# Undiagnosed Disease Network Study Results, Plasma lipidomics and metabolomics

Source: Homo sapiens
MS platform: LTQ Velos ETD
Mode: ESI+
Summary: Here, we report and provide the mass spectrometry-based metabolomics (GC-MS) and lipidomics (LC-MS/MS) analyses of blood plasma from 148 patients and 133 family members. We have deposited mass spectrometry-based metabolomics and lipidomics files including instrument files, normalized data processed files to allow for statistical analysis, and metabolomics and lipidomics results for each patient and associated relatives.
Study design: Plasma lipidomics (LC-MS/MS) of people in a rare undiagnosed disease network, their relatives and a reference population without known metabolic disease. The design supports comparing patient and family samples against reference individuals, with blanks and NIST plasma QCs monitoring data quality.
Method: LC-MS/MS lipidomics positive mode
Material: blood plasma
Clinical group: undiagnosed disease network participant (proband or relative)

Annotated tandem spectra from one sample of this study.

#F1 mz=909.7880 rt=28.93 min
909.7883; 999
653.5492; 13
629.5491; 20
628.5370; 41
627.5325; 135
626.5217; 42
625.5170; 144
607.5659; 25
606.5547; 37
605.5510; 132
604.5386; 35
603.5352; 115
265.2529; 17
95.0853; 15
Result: Likely formula C57H106O6 ([M+Na]+, ion C57H106NaO6+). Class: Glycerolipids.
Annotated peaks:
  95.0853 C7H11+
  265.2529 C18H33O+
  603.5352 C39H71O4+
  605.5510 C39H73O4+
  625.5170 C39H70NaO4+
  627.5325 C39H72NaO4+
  653.5492 C41H74NaO4+
  909.7883 C57H106NaO6+ precursor

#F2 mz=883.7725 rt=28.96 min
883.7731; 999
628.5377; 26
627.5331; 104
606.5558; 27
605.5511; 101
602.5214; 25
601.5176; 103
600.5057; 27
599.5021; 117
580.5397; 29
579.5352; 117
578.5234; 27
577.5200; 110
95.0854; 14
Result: Likely formula C55H104O6 ([M+Na]+, ion C55H104NaO6+).
Annotated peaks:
  95.0854 C7H11+
  577.5200 C37H69O4+
  579.5352 C37H71O4+
  599.5021 C37H68NaO4+
  605.5511 C39H73O4+
  627.5331 C39H72NaO4+
  883.7731 C55H104NaO6+ precursor

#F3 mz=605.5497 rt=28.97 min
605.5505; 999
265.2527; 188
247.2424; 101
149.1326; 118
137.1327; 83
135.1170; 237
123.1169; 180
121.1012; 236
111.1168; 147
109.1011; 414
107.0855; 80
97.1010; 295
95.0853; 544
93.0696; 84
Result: The ion is C39H73O4+.
Annotated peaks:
  93.0696 C7H9+
  95.0853 C7H11+
  97.1010 C7H13+
  107.0855 C8H11+
  109.1011 C8H13+
  111.1168 C8H15+
  121.1012 C9H13+
  123.1169 C9H15+
  135.1170 C10H15+
  137.1327 C10H17+
  149.1326 C11H17+
  247.2424 C18H31+
  265.2527 C18H33O+
  605.5505 C39H73O4+ precursor

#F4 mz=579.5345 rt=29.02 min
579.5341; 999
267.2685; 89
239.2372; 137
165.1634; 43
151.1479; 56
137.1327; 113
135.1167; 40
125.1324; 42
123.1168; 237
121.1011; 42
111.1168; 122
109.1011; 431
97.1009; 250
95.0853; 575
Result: The ion is C37H71O4+.
Annotated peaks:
  95.0853 C7H11+
  97.1009 C7H13+
  109.1011 C8H13+
  111.1168 C8H15+
  121.1011 C9H13+
  123.1168 C9H15+
  125.1324 C9H17+
  135.1167 C10H15+
  137.1327 C10H17+
  151.1479 C11H19+
  165.1634 C12H21+
  239.2372 C16H31O+
  267.2685 C18H35O+
  579.5341 C37H71O4+ precursor

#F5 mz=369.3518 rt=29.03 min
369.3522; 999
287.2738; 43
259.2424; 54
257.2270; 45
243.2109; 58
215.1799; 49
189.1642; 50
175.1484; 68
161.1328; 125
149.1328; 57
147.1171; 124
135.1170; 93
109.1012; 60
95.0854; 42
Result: The ion is C27H45+. Class: Steroids and steroid derivatives.
Annotated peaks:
  95.0854 C7H11+
  109.1012 C8H13+
  135.1170 C10H15+
  147.1171 C11H15+
  149.1328 C11H17+
  161.1328 C12H17+
  175.1484 C13H19+
  189.1642 C14H21+
  215.1799 C16H23+
  243.2109 C18H27+
  257.2270 C19H29+
  259.2424 C19H31+
  287.2738 C21H35+
  369.3522 C27H45+ precursor

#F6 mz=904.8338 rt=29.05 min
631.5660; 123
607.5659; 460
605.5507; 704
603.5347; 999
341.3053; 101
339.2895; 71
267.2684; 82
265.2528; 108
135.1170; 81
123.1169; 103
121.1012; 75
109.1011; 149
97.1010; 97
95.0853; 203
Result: Lipid: TG 54:2 (C57H106O6, [M+NH4]+). Only the total of carbons and double bonds is known.
Annotated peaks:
  95.0853 C7H11+
  97.1010 C7H13+
  109.1011 C8H13+
  121.1012 C9H13+
  123.1169 C9H15+
  135.1170 C10H15+
  265.2528 C18H33O+
  267.2684 C18H35O+
  339.2895 C21H39O3+
  341.3053 C21H41O3+
  603.5347 C39H71O4+
  605.5507 C39H73O4+
  607.5659 C39H75O4+
  631.5660 C41H75O4+

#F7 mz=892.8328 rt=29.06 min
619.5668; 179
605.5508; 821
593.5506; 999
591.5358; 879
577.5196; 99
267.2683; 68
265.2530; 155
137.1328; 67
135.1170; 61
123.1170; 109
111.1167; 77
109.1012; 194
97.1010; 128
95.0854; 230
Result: Level 3: TG 53:1 | C56H106O6 | [M+NH4]+.
Annotated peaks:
  95.0854 C7H11+
  97.1010 C7H13+
  109.1012 C8H13+
  111.1167 C8H15+
  123.1170 C9H15+
  135.1170 C10H15+
  137.1328 C10H17+
  265.2530 C18H33O+
  267.2683 C18H35O+
  577.5196 C37H69O4+
  591.5358 C38H71O4+
  593.5506 C38H73O4+
  605.5508 C39H73O4+
  619.5668 C40H75O4+

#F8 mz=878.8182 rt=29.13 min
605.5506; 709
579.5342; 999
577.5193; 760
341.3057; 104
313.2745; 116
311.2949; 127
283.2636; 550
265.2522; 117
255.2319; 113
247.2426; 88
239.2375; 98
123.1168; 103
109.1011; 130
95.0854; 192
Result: Level 3: TG 52:1 | C55H104O6 | [M+NH4]+.
Annotated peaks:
  95.0854 C7H11+
  109.1011 C8H13+
  123.1168 C9H15+
  239.2375 C16H31O+
  247.2426 C18H31+
  255.2319 C16H31O2+
  265.2522 C18H33O+
  283.2636 C18H35O2+
  311.2949 C20H39O2+
  313.2745 C19H37O3+
  341.3057 C21H41O3+
  577.5193 C37H69O4+
  579.5342 C37H71O4+
  605.5506 C39H73O4+

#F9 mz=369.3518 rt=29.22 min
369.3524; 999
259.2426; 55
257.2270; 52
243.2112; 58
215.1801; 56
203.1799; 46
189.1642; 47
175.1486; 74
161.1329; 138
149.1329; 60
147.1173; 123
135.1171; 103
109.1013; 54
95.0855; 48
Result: The ion is C27H45+.
Annotated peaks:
  95.0855 C7H11+
  109.1013 C8H13+
  135.1171 C10H15+
  147.1173 C11H15+
  149.1329 C11H17+
  161.1329 C12H17+
  175.1486 C13H19+
  189.1642 C14H21+
  203.1799 C15H23+
  215.1801 C16H23+
  243.2112 C18H27+
  257.2270 C19H29+
  259.2426 C19H31+
  369.3524 C27H45+ precursor

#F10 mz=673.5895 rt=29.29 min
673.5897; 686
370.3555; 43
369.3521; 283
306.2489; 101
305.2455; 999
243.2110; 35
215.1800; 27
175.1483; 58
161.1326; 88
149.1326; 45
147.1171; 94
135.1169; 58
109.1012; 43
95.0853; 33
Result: Likely formula C45H78O2 ([M+Na]+, ion C45H78NaO2+). Class: Steroids and steroid derivatives.
Annotated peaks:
  109.1012 C8H13+
  135.1169 C10H15+
  147.1171 C11H15+
  149.1326 C11H17+
  161.1326 C12H17+
  175.1483 C13H19+
  305.2455 C18H34NaO2+
  369.3521 C27H45+
  673.5897 C45H78NaO2+ precursor

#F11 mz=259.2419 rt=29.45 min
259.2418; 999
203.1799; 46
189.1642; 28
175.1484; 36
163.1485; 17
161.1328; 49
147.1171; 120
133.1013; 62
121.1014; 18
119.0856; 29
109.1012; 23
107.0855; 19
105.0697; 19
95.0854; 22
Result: The ion is C19H31+.
Annotated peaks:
  95.0854 C7H11+
  105.0697 C8H9+
  107.0855 C8H11+
  109.1012 C8H13+
  119.0856 C9H11+
  121.1014 C9H13+
  133.1013 C10H13+
  147.1171 C11H15+
  161.1328 C12H17+
  163.1485 C12H19+
  175.1484 C13H19+
  189.1642 C14H21+
  203.1799 C15H23+
  259.2418 C19H31+ precursor

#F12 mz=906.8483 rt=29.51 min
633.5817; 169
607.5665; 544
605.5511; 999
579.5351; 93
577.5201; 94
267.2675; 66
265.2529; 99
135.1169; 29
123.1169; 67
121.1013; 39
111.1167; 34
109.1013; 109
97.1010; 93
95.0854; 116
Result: triacylglycerol; TG 54:1; C57H108O6; [M+NH4]+. Sum composition; the individual chains are not resolved.
Annotated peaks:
  95.0854 C7H11+
  97.1010 C7H13+
  109.1013 C8H13+
  123.1169 C9H15+
  265.2529 C18H33O+
  267.2675 C18H35O+
  577.5201 C37H69O4+
  579.5351 C37H71O4+
  605.5511 C39H73O4+
  607.5665 C39H75O4+
  633.5817 C41H77O4+

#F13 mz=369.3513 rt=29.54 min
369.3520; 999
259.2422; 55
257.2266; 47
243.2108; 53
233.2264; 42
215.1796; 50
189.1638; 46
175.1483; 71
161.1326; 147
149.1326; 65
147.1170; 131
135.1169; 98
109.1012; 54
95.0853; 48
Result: The ion is C27H45+. Class: Steroids and steroid derivatives.
Annotated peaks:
  95.0853 C7H11+
  109.1012 C8H13+
  135.1169 C10H15+
  147.1170 C11H15+
  149.1326 C11H17+
  161.1326 C12H17+
  175.1483 C13H19+
  189.1638 C14H21+
  215.1796 C16H23+
  233.2264 C17H29+
  243.2108 C18H27+
  257.2266 C19H29+
  259.2422 C19H31+
  369.3520 C27H45+ precursor

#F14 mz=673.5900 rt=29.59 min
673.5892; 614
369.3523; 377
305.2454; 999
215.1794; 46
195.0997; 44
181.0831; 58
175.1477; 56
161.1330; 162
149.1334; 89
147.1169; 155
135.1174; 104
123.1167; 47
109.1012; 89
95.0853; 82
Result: Likely formula C45H78O2 ([M+Na]+, ion C45H78NaO2+).
Annotated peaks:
  95.0853 C7H11+
  109.1012 C8H13+
  123.1167 C9H15+
  135.1174 C10H15+
  147.1169 C11H15+
  149.1334 C11H17+
  161.1330 C12H17+
  175.1477 C13H19+
  215.1794 C16H23+
  305.2454 C18H34NaO2+
  369.3523 C27H45+
  673.5892 C45H78NaO2+ precursor

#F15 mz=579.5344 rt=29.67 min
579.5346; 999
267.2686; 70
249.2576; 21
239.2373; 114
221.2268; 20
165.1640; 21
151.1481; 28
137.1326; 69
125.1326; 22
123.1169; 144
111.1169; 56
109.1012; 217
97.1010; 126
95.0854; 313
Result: The ion is C37H71O4+.
Annotated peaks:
  95.0854 C7H11+
  97.1010 C7H13+
  109.1012 C8H13+
  111.1169 C8H15+
  123.1169 C9H15+
  125.1326 C9H17+
  137.1326 C10H17+
  151.1481 C11H19+
  165.1640 C12H21+
  221.2268 C16H29+
  239.2373 C16H31O+
  249.2576 C18H33+
  267.2686 C18H35O+
  579.5346 C37H71O4+ precursor

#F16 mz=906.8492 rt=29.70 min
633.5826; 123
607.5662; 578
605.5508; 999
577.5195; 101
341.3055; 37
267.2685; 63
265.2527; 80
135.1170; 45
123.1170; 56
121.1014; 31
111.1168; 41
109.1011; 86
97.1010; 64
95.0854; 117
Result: [M+NH4]+ of TG 54:1, C57H108O6 (rule-based lipid annotation). Sum composition; the individual chains are not resolved.
Annotated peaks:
  95.0854 C7H11+
  97.1010 C7H13+
  109.1011 C8H13+
  111.1168 C8H15+
  123.1170 C9H15+
  135.1170 C10H15+
  265.2527 C18H33O+
  267.2685 C18H35O+
  577.5195 C37H69O4+
  605.5508 C39H73O4+
  607.5662 C39H75O4+
  633.5826 C41H77O4+

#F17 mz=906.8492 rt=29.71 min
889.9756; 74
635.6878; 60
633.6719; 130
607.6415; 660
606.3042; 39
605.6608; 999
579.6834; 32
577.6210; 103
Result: Likely formula C57H108O6 ([M+NH4]+, ion C57H112NO6+). Class: Glycerolipids.
Annotated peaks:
  605.6608 C42H85O+

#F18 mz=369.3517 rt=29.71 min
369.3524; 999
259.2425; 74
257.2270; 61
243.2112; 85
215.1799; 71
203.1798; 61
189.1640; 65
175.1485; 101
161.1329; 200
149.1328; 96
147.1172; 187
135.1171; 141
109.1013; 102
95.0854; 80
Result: The ion is C27H45+.
Annotated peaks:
  95.0854 C7H11+
  109.1013 C8H13+
  135.1171 C10H15+
  147.1172 C11H15+
  149.1328 C11H17+
  161.1329 C12H17+
  175.1485 C13H19+
  189.1640 C14H21+
  203.1798 C15H23+
  215.1799 C16H23+
  243.2112 C18H27+
  257.2270 C19H29+
  259.2425 C19H31+
  369.3524 C27H45+ precursor

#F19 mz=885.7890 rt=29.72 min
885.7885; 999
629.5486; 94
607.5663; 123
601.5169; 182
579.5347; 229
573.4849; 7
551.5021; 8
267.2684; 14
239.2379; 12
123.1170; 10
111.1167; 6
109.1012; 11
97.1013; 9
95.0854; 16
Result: Likely formula C55H106O6 ([M+Na]+, ion C55H106NaO6+).
Annotated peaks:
  95.0854 C7H11+
  109.1012 C8H13+
  123.1170 C9H15+
  239.2379 C16H31O+
  267.2684 C18H35O+
  601.5169 C37H70NaO4+
  607.5663 C39H75O4+
  629.5486 C39H74NaO4+
  885.7885 C55H106NaO6+ precursor

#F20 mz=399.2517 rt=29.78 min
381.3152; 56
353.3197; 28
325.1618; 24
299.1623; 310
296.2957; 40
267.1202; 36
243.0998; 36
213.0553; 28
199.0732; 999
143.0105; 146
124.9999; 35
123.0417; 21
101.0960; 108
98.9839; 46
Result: Level 3: C18H39O7P | [M+H]+ | Tri(butoxyethyl)phosphate or isomer | CCCCOCCOP(=O)(OCCOCCCC)OCCOCCCC.
Annotated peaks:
  98.9839 H4O4P+
  101.0960 C6H13O+
  124.9999 C2H6O4P+
  143.0105 C2H8O5P+
  199.0732 C6H16O5P+
  243.0998 C8H20O6P+
  299.1623 C12H28O6P+
